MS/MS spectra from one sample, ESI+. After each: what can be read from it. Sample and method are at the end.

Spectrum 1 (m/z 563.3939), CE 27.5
55.0551 (0.386) "C4H7+"
67.0550 (0.966) "C5H7+"
69.0706 (0.299) "C5H9+"
79.0549 (0.622) "C6H7+"
81.0705 (1.000) "C6H9+"
83.0862 (0.275) "C6H11+"
91.0548 (0.550) "C7H7+"
93.0704 (0.629) "C7H9+"
95.0860 (0.822) "C7H11+"
105.0703 (0.466) "C8H9+"
107.0858 (0.511) "C8H11+"
109.1016 (0.375) "C8H13+"
119.0858 (0.494) "C9H11+"
121.1014 (0.355) "C9H13+"
131.0855 (0.369) "C10H11+"
133.1013 (0.356) "C10H13+"
135.1168 (0.276) "C10H15+"
145.1013 (0.325) "C11H13+"
211.1320 (0.301)
527.3740 (0.354) "C33H51O5+"
545.3830 (0.804)
563.3925 (0.557) "C33H55O7+ precursor"
Interpretation: The ion is C33H55O7+. (p = 0.96).

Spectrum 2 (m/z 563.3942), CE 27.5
55.0551 (0.369) "C4H7+"
67.0551 (0.863) "C5H7+"
69.0706 (0.249) "C5H9+"
79.0549 (0.508) "C6H7+"
81.0705 (1.000) "C6H9+"
83.0861 (0.187) "C6H11+"
91.0548 (0.521) "C7H7+"
93.0704 (0.561) "C7H9+"
95.0860 (0.591) "C7H11+"
105.0702 (0.487) "C8H9+"
107.0859 (0.390) "C8H11+"
109.1014 (0.327) "C8H13+"
119.0857 (0.345) "C9H11+"
121.1016 (0.294) "C9H13+"
131.0858 (0.305) "C10H11+"
133.1013 (0.221) "C10H13+"
135.1168 (0.200) "C10H15+"
145.1013 (0.246) "C11H13+"
147.1168 (0.225) "C11H15+"
527.3729 (0.354) "C33H51O5+"
545.3834 (0.797) "C33H53O6+"
563.3914 (0.406) "C33H55O7+ precursor"
Interpretation: The ion is C33H55O7+. (p = 0.96).

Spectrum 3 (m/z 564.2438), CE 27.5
67.0550 (0.063) "C5H7+"
69.0706 (0.088) "C5H9+"
79.0549 (0.122) "C6H7+"
95.0497 (0.094) "C6H7O+"
97.0652 (1.000) "C6H9O+"
163.0388 (0.102) "C9H7O3+"
184.0735 (0.042)
189.0912 (0.040) "C12H13O2+"
199.0757 (0.044) "C13H11O2+"
213.0909 (0.052) "C14H13O2+"
215.0704 (0.056) "C13H11O3+"
241.0855 (0.134) "C15H13O3+"
259.0964 (0.176) "C15H15O4+"
309.1497 (0.040) "C20H21O3+"
311.1282 (0.170) "C19H19O4+"
313.1431 (0.064) "C19H21O4+"
327.1591 (0.112) "C20H23O4+"
337.1428 (0.120)
355.1536 (0.595) "C21H23O5+"
373.1647 (0.095) "C21H25O6+"
384.1148 (0.063)
402.1265 (0.089)
Interpretation: C28H38NO11+; most likely C28H34O11 as [M+NH4]+. No structure assigned. (p = 0.96).

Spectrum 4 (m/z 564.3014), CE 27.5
69.0343 (0.103) "C4H5O+"
73.0292 (0.149) "C3H5O2+"
83.0499 (0.064) "C5H7O+"
85.0290 (0.141) "C4H5O2+"
95.0497 (0.788) "C6H7O+"
97.0290 (0.090) "C5H5O2+"
99.0445 (0.200) "C5H7O2+"
107.0497 (0.056) "C7H7O+"
107.0860 (0.064) "C8H11+"
109.0650 (0.108) "C7H9O+"
109.1016 (0.183) "C8H13+"
115.0392 (0.054) "C5H7O3+"
119.0857 (0.057) "C9H11+"
133.1011 (0.113) "C10H13+"
151.1121 (0.066) "C10H15O+"
153.0910 (0.345) "C9H13O2+"
167.1432 (0.088) "C11H19O+"
173.1327 (0.111) "C13H17+"
191.1431 (0.133) "C13H19O+"
207.1382 (0.060) "C13H19O2+"
209.1537 (1.000) "C13H21O2+"
227.1645 (0.054) "C13H23O3+"
Interpretation: C26H46NO12+; most likely C26H42O12 as [M+NH4]+. No structure assigned. (p = 0.98).

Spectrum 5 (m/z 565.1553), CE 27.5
271.0601 (1.000) "C15H11O5+"
433.1132 (0.113) "C21H21O10+"
Interpretation: C26H29O14+; most likely C26H28O14 as [M+H]+. No structure assigned. Class: Flavonoids. (p = 0.74).
Possible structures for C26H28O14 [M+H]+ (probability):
Apiin, O=c1cc(-c2ccc(O)cc2)oc2cc(OC3OC(CO)C(O)C(O)C3OC3OCC(O)(CO)C3O)cc(O)c12: 38%
O=c1cc(-c2ccc(O)cc2)oc2cc(OC3OC(CO)C(OC4OCC(O)(CO)C4O)C(O)C3O)cc(O)c12: 6%
something else: 56%

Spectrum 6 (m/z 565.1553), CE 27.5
271.0601 (1.000) "C15H11O5+"
433.1132 (0.148) "C21H21O10+"
Interpretation: C26H29O14+; most likely C26H28O14 as [M+H]+. No structure assigned. Class: Flavonoids. (p = 0.71).
Possible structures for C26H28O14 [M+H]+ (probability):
Apiin, O=c1cc(-c2ccc(O)cc2)oc2cc(OC3OC(CO)C(O)C(O)C3OC3OCC(O)(CO)C3O)cc(O)c12: 30%
O=c1cc(-c2ccc(O)cc2)oc2cc(OC3OC(CO)C(OC4OCC(O)(CO)C4O)C(O)C3O)cc(O)c12: 7%
something else: 63%

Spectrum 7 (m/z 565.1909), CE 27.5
69.0343 (0.173) "C4H5O+"
79.0549 (0.232) "C6H7+"
81.0342 (0.162) "C5H5O+"
85.0290 (0.159) "C4H5O2+"
95.0497 (0.401) "C6H7O+"
97.0290 (0.146) "C5H5O2+"
103.0546 (0.130) "C8H7+"
107.0496 (1.000) "C7H7O+"
109.0288 (0.823) "C6H5O2+"
121.0651 (0.176) "C8H9O+"
123.0443 (0.193) "C7H7O2+"
125.0236 (0.395) "C6H5O3+"
127.0392 (0.217) "C6H7O3+"
139.0390 (0.268) "C7H7O3+"
149.0599 (0.292) "C9H9O2+"
151.0390 (0.835) "C8H7O3+"
153.0547 (0.267) "C8H9O3+"
165.0548 (0.561) "C9H9O3+"
167.0705 (0.379) "C9H11O3+"
177.0547 (0.869) "C10H9O3+"
195.0654 (0.343) "C10H11O4+"
209.0809 (0.484) "C11H13O4+"
Interpretation: The ion is C27H33O13+. (p = 1.00).

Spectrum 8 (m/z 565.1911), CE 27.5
69.0343 (0.211) "C4H5O+"
79.0549 (0.251) "C6H7+"
81.0341 (0.155) "C5H5O+"
85.0291 (0.124) "C4H5O2+"
95.0497 (0.422) "C6H7O+"
97.0289 (0.138) "C5H5O2+"
107.0495 (1.000) "C7H7O+"
109.0287 (0.849) "C6H5O2+"
121.0651 (0.170) "C8H9O+"
123.0442 (0.253) "C7H7O2+"
125.0235 (0.434) "C6H5O3+"
127.0391 (0.183) "C6H7O3+"
139.0389 (0.244) "C7H7O3+"
149.0597 (0.307) "C9H9O2+"
151.0390 (0.886) "C8H7O3+"
153.0545 (0.128) "C8H9O3+"
165.0548 (0.574) "C9H9O3+"
167.0703 (0.300) "C9H11O3+"
177.0546 (0.892) "C10H9O3+"
195.0654 (0.375) "C10H11O4+"
209.0809 (0.436) "C11H13O4+"
271.0600 (0.412) "C15H11O5+"
Interpretation: The ion is C27H33O13+. (p = 1.00).

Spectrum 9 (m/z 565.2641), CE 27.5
69.0343 (0.096) "C4H5O+"
79.0550 (0.185) "C6H7+"
81.0342 (0.141) "C5H5O+"
81.0706 (0.131) "C6H9+"
91.0548 (0.095) "C7H7+"
95.0496 (0.108) "C6H7O+"
103.0547 (0.086) "C8H7+"
107.0496 (0.289) "C7H7O+"
107.0860 (0.116) "C8H11+"
109.0651 (0.110) "C7H9O+"
121.0653 (0.079) "C8H9O+"
121.1013 (0.077) "C9H13+"
125.0235 (0.178) "C6H5O3+"
135.0807 (0.112) "C9H11O+"
149.0599 (0.158) "C9H9O2+"
151.0390 (0.608) "C8H7O3+"
153.0548 (0.287) "C8H9O3+"
173.1327 (0.218) "C13H17+"
191.1431 (1.000) "C13H19O+"
195.0655 (0.149) "C10H11O4+"
209.1537 (0.503) "C13H21O2+"
565.2640 (0.330) "C29H41O11+ precursor"
Interpretation: The ion is C29H41O11+. (p = 0.94).

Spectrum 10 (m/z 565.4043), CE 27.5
67.0550 (0.289) "C5H7+"
81.0705 (0.348) "C6H9+"
91.0547 (0.240) "C7H7+"
93.0703 (0.330) "C7H9+"
95.0862 (0.173) "C7H11+"
105.0704 (0.620) "C8H9+"
107.0860 (0.296) "C8H11+"
109.1014 (0.512) "C8H13+"
119.0860 (1.000) "C9H11+"
121.1012 (0.655) "C9H13+"
131.0856 (0.305) "C10H11+"
133.1014 (0.460) "C10H13+"
135.1167 (0.207) "C10H15+"
143.0855 (0.340) "C11H11+"
145.1011 (0.422) "C11H13+"
155.0856 (0.197) "C12H11+"
157.1014 (0.502) "C12H13+"
171.1163 (0.222) "C13H15+"
197.1320 (0.171) "C15H17+"
273.1866 (0.238)
299.2018 (0.268) "C20H27O2+"
565.4025 (0.542) "C40H53O2+ precursor"
Interpretation: C40H53O2+; most likely C40H52O2 as [M+H]+. No structure assigned. Class: Prenol lipids. (p = 0.75).
Possible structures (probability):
violaxanthin, CC(C=CC=C(C)C=CC12OC1(C)CC(O)CC2(C)C)=CC=CC=C(C)C=CC=C(C)C=CC12OC1(C)CC(O)CC2(C)C as [M+H-2H2O]+: 5%
CC(C#CC1=C(C)CC(O)CC1(C)C)=CC=CC(C)=CC=CC=C(C)C=CC=C(C)C#CC1C(C)=CC(O)CC1(C)C as [M+H]+: 5%
something else: 90%

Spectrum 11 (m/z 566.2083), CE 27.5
85.0290 (0.307) "C4H5O2+"
91.0547 (0.193) "C7H7+"
107.0494 (0.185) "C7H7O+"
118.0654 (0.256) "C8H8N+"
122.0603 (1.000) "C7H8NO+"
136.0758 (0.155) "C8H10NO+"
140.0344 (0.443) "C6H6NO3+"
142.0502 (0.123) "C6H8NO3+"
146.0603 (0.325) "C9H8NO+"
154.0499 (0.137) "C7H8NO3+"
156.0658 (0.146) "C7H10NO3+"
164.0707 (0.199) "C9H10NO2+"
165.0550 (0.211) "C9H9O3+"
172.0394 (0.181) "C10H6NO2+"
174.0551 (0.323) "C10H8NO2+"
180.0651 (0.119) "C9H10NO3+"
182.0813 (0.228) "C9H12NO3+"
190.0869 (0.180) "C11H12NO2+"
192.0654 (0.203) "C10H10NO3+"
210.0762 (0.319) "C10H12NO4+"
224.0918 (0.699) "C11H14NO4+"
242.1022 (0.735) "C11H16NO5+"
Interpretation: The ion is C23H36NO15+. (p = 0.99).

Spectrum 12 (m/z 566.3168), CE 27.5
71.0498 (0.289) "C4H7O+"
73.0292 (0.132) "C3H5O2+"
81.0705 (0.417) "C6H9+"
85.0290 (0.247) "C4H5O2+"
91.0546 (0.159) "C7H7+"
93.0704 (0.199) "C7H9+"
95.0860 (0.185) "C7H11+"
97.0288 (0.184) "C5H5O2+"
105.0703 (0.585) "C8H9+"
107.0857 (0.248) "C8H11+"
109.1014 (0.140) "C8H13+"
119.0858 (0.197) "C9H11+"
121.1014 (0.151) "C9H13+"
125.0962 (0.388) "C8H13O+"
133.1012 (0.913) "C10H13+"
143.1067 (1.000) "C8H15O2+"
145.1011 (0.154) "C11H13+"
147.1168 (0.260) "C11H15+"
167.1432 (0.325) "C11H19O+"
201.1638 (0.160) "C15H21+"
219.1743 (0.907) "C15H23O+"
237.1849 (0.185) "C15H25O2+"
Interpretation: C26H48NO12+; most likely C26H44O12 as [M+NH4]+. No structure assigned. (p = 0.99).

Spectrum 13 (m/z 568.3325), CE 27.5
69.0343 (0.251) "C4H5O+"
71.0498 (0.254) "C4H7O+"
73.0291 (0.230) "C3H5O2+"
79.0549 (0.228) "C6H7+"
81.0705 (0.904) "C6H9+"
85.0290 (0.571) "C4H5O2+"
93.0704 (0.460) "C7H9+"
95.0860 (0.276) "C7H11+"
97.0288 (0.395) "C5H5O2+"
105.0703 (0.529) "C8H9+"
107.0859 (0.580) "C8H11+"
109.1015 (0.414) "C8H13+"
119.0857 (0.930) "C9H11+"
127.1119 (0.298) "C8H15O+"
133.0497 (0.301) "C5H9O4+"
133.1011 (0.387) "C10H13+"
135.1168 (1.000) "C10H15+"
143.1066 (0.231) "C8H15O2+"
147.1165 (0.246) "C11H15+"
203.1795 (0.686) "C15H23+"
221.1901 (0.797) "C15H25O+"
373.1392 (0.226)
Interpretation: C26H50NO12+; most likely C26H46O12 as [M+NH4]+. No structure assigned. (p = 0.97).

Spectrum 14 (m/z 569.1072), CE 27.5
67.0186 (0.031) "C4H3O+"
153.0183 (0.094) "C7H5O4+"
184.0736 (0.010)
242.0572 (0.073) "C14H10O4+•"
255.0656 (0.013) "C15H11O4+"
257.0443 (0.033) "C14H9O5+"
270.0515 (0.027)
283.0595 (0.026)
285.0398 (0.012) "C15H9O6+"
286.0472 (0.010)
385.0699 (0.111)
401.0630 (0.015)
417.0964 (0.160)
419.0765 (0.029) "C23H15O8+"
429.0580 (0.013)
437.0863 (0.037) "C23H17O9+"
443.0742 (0.013)
461.0872 (0.013) "C25H17O9+"
527.0970 (0.082) "C29H19O10+"
537.0815 (0.266) "C30H17O10+"
553.0786 (0.016) "C30H17O11+"
569.1071 (1.000) "C31H21O11+ precursor"
Interpretation: C31H21O11+; most likely C31H20O11 as [M+H]+. No structure assigned. (p = 0.99).

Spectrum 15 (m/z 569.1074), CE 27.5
67.0187 (0.021) "C4H3O+"
68.9979 (0.009)
153.0182 (0.087) "C7H5O4+"
171.0291 (0.011) "C7H7O5+"
184.0738 (0.014)
229.0501 (0.010)
242.0572 (0.115) "C14H10O4+•"
257.0442 (0.052) "C14H9O5+"
270.0523 (0.035) "C15H10O5+•"
283.0602 (0.022) "C16H11O5+"
285.0399 (0.015) "C15H9O6+"
286.0473 (0.012)
299.0550 (0.009)
385.0706 (0.075) "C23H13O6+"
417.0969 (0.097) "C24H17O7+"
429.0596 (0.014)
437.0875 (0.010)
461.0859 (0.015)
527.0977 (0.030) "C29H19O10+"
537.0816 (0.268) "C30H17O10+"
553.0762 (0.025) "C30H17O11+"
569.1077 (1.000) "C31H21O11+ precursor"
Interpretation: C31H21O11+; most likely C31H20O11 as [M+H]+. No structure assigned. (p = 0.99).

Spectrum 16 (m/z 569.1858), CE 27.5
79.0549 (0.108) "C6H7+"
81.0341 (0.054) "C5H5O+"
95.0496 (0.746) "C6H7O+"
97.0291 (0.081) "C5H5O2+"
103.0546 (0.081) "C8H7+"
107.0495 (0.726) "C7H7O+"
109.0287 (0.289) "C6H5O2+"
121.0649 (0.123) "C8H9O+"
123.0443 (0.175) "C7H7O2+"
125.0235 (0.323) "C6H5O3+"
131.0491 (0.065) "C9H7O+"
137.0602 (0.079) "C8H9O2+"
149.0594 (0.188) "C9H9O2+"
151.0390 (1.000) "C8H7O3+"
153.0546 (0.113) "C8H9O3+"
161.0599 (0.108) "C10H9O2+"
177.0547 (0.317) "C10H9O3+"
189.0908 (0.064) "C12H13O2+"
195.0651 (0.694) "C10H11O4+"
213.0757 (0.314) "C10H13O5+"
219.1014 (0.118) "C13H15O3+"
273.0658 (0.086)
Interpretation: The ion is C26H33O14+. (p = 0.99).

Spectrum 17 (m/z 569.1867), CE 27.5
70.0660 (0.062)
79.0550 (0.102) "C6H7+"
81.0343 (0.067) "C5H5O+"
91.0547 (0.048) "C7H7+"
93.0703 (0.050) "C7H9+"
95.0497 (0.768) "C6H7O+"
97.0290 (0.116) "C5H5O2+"
103.0550 (0.086) "C8H7+"
107.0496 (0.705) "C7H7O+"
109.0288 (0.322) "C6H5O2+"
121.0653 (0.110) "C8H9O+"
123.0444 (0.164) "C7H7O2+"
125.0237 (0.300) "C6H5O3+"
133.0284 (0.048) "C8H5O2+"
137.0597 (0.106) "C8H9O2+"
149.0598 (0.192) "C9H9O2+"
151.0391 (1.000) "C8H7O3+"
153.0547 (0.140) "C8H9O3+"
167.0707 (0.076) "C9H11O3+"
177.0548 (0.297) "C10H9O3+"
195.0655 (0.645) "C10H11O4+"
213.0758 (0.291) "C10H13O5+"
Interpretation: The ion is C26H33O14+. (p = 0.99).

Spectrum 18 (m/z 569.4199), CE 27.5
55.0551 (0.318) "C4H7+"
67.0550 (0.416) "C5H7+"
69.0707 (0.287) "C5H9+"
79.0549 (0.369) "C6H7+"
81.0705 (0.761) "C6H9+"
83.0862 (0.186) "C6H11+"
91.0547 (0.380) "C7H7+"
93.0704 (0.321) "C7H9+"
95.0498 (0.184) "C6H7O+"
95.0863 (0.349) "C7H11+"
97.1018 (0.195) "C7H13+"
105.0704 (0.238) "C8H9+"
107.0860 (0.244) "C8H11+"
109.0650 (0.193) "C7H9O+"
119.0859 (0.273) "C9H11+"
131.0856 (0.236) "C10H11+"
133.1011 (0.194) "C10H13+"
145.1013 (0.254) "C11H13+"
157.1013 (0.166) "C12H13+"
291.1956 (0.329) "C18H27O3+"
551.4109 (0.358) "C36H55O4+"
569.4200 (1.000) "C36H57O5+ precursor"
Interpretation: The ion is C36H57O5+. (p = 0.94).

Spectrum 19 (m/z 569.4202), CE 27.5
55.0550 (0.281) "C4H7+"
67.0550 (0.594) "C5H7+"
69.8819 (0.427)
79.0549 (0.582) "C6H7+"
81.0705 (1.000) "C6H9+"
91.0548 (0.837) "C7H7+"
93.0705 (0.630) "C7H9+"
95.0861 (0.484) "C7H11+"
105.0703 (0.899) "C8H9+"
107.0859 (0.435) "C8H11+"
109.1015 (0.286) "C8H13+"
117.0702 (0.277) "C9H9+"
119.0858 (0.862) "C9H11+"
121.1014 (0.307) "C9H13+"
131.0859 (0.295) "C10H11+"
133.1012 (0.729) "C10H13+"
145.1013 (0.337) "C11H13+"
147.1171 (0.719) "C11H15+"
159.1171 (0.289) "C12H15+"
161.1323 (0.358) "C12H17+"
259.2060 (0.934) "C18H27O+"
275.2008 (0.823) "C18H27O2+"
Interpretation: Formula only (level 4): ion C36H57O5+; adduct uncertain.

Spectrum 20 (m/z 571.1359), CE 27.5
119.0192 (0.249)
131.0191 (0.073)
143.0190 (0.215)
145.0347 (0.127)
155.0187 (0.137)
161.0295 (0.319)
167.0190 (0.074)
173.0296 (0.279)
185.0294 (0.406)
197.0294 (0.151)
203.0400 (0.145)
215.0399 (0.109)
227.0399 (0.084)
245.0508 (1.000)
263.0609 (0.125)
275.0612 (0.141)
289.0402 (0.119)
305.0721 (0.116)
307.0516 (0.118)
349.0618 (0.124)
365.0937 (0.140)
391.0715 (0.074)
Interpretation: Unknown.

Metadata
Source given for the study: Lonicera japonica
Instrument: Q Exactive
Project: Reference metabolome of Lonicera japonica, several tissues, redundant spectra removed
